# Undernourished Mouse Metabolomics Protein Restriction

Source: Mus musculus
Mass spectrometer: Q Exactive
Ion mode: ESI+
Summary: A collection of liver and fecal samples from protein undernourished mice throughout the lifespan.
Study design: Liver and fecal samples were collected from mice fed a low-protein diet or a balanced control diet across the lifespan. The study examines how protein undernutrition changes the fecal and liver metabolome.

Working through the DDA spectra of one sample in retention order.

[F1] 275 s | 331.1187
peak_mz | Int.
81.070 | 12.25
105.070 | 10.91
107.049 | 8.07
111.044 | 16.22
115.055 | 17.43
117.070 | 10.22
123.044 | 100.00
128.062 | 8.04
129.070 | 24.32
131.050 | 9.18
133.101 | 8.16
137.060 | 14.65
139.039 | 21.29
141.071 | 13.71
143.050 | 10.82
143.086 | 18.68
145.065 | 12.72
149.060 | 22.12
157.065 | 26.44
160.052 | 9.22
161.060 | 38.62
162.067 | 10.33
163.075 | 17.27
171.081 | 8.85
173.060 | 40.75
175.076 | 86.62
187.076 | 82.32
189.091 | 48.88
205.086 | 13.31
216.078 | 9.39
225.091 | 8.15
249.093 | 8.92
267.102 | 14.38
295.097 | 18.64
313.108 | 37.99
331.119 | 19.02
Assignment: Fragments: 187.076 C12H11O2+, 175.076 C11H11O2+, 123.044 C7H7O2+. C18H19O6+; most likely C18H18O6 as [M+H]+. No structure assigned.
Ranked candidates for C18H18O6 [M+H]+: sesamin dicatechol, Oc1ccc(C2OCC3C(c4ccc(O)c(O)c4)OCC23)cc1O, p=0.11 | 3,4-bis[(3,4-dihydroxyphenyl)methyl]oxolan-2-one, O=C1OCC(Cc2ccc(O)c(O)c2)C1Cc1ccc(O)c(O)c1, p=0.03 | not listed, p=0.86

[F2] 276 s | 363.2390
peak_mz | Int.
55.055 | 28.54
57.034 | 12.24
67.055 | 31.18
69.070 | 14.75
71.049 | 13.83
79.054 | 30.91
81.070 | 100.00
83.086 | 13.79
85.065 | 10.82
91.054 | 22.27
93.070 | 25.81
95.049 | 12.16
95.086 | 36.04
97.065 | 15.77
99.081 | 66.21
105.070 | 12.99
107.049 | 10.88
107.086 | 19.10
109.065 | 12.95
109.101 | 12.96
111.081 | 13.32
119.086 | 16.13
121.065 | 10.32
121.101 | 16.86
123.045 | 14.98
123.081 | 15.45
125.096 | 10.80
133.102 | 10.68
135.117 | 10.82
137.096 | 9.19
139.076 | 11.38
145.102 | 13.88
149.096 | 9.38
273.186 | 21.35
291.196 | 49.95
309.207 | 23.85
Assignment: C18H35O7+; most likely C18H34O7 as [M+H]+. No structure assigned.

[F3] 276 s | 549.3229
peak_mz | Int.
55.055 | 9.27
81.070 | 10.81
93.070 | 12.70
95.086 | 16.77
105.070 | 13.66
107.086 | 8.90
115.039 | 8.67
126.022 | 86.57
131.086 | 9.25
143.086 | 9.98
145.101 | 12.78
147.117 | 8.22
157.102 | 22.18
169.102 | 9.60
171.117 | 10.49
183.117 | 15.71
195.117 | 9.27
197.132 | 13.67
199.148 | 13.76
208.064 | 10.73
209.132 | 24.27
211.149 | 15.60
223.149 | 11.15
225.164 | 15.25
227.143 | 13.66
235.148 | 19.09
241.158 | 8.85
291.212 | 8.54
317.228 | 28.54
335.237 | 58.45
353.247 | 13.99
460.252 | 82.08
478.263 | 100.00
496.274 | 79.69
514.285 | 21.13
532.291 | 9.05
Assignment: Fragment formulas: 478.263 C26H40NO5S+, 126.022 C2H8NO3S+. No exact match. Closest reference: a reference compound, CC(CCC(=O)O)C1CCC2C3C(O)CC4CC(NCCS(=O)(=O)O)CCC4(C)C3CC(O)C12C ([M+NH4]+ 533.3255), shifted by +15.9949 (+O). That gives C26H45NO8S ([M+NH4]+). The scaffold is a hypothesis.

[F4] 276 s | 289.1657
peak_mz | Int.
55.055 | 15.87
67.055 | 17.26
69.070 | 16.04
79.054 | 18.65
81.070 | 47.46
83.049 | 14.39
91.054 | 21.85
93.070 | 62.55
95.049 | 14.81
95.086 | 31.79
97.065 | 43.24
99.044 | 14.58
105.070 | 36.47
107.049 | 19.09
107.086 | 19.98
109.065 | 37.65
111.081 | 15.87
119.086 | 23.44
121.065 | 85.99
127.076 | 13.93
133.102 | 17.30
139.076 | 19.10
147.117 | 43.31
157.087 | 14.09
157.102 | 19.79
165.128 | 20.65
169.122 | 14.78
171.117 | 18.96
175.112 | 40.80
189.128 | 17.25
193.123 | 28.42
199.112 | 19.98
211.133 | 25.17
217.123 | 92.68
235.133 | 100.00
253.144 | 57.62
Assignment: Fragments: 235.133 C14H19O3+, 217.123 C14H17O2+. C14H25O6+; most likely C14H24O6 as [M+H]+. No structure assigned.
Ranked candidates for C14H24O6 [M+H]+: 3,10-dihydroxy-4,9-dimethyldodec-6-enedioic acid, CC(CC=CCC(C)C(O)CC(=O)O)C(O)CC(=O)O, p=0.30 | not listed, p=0.70

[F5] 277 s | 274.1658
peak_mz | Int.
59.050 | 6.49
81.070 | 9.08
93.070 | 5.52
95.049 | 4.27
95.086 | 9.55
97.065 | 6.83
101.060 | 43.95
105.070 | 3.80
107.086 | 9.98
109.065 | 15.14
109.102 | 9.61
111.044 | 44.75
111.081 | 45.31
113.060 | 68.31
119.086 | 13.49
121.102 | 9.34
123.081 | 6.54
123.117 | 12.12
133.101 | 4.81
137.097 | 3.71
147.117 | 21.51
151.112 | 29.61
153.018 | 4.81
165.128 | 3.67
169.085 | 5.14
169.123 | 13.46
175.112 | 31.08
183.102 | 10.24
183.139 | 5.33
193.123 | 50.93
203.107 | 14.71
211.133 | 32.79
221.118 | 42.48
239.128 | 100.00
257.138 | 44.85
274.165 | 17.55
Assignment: Peaks explained: 239.128 C13H19O4+, 113.060 C6H9O2+. C13H24NO5+; most likely C13H20O5 as [M+NH4]+. No structure assigned.
Ranked candidates for C13H20O5 [M+NH4]+: CC1CC(C)(C2OC(=O)C(C)C(O)C2C)OC1=O, p=0.37 | CC(=O)C1(C)CC2(O)CC(C)(C(C)=O)OC2(C)O1, p=0.08 | not listed, p=0.55
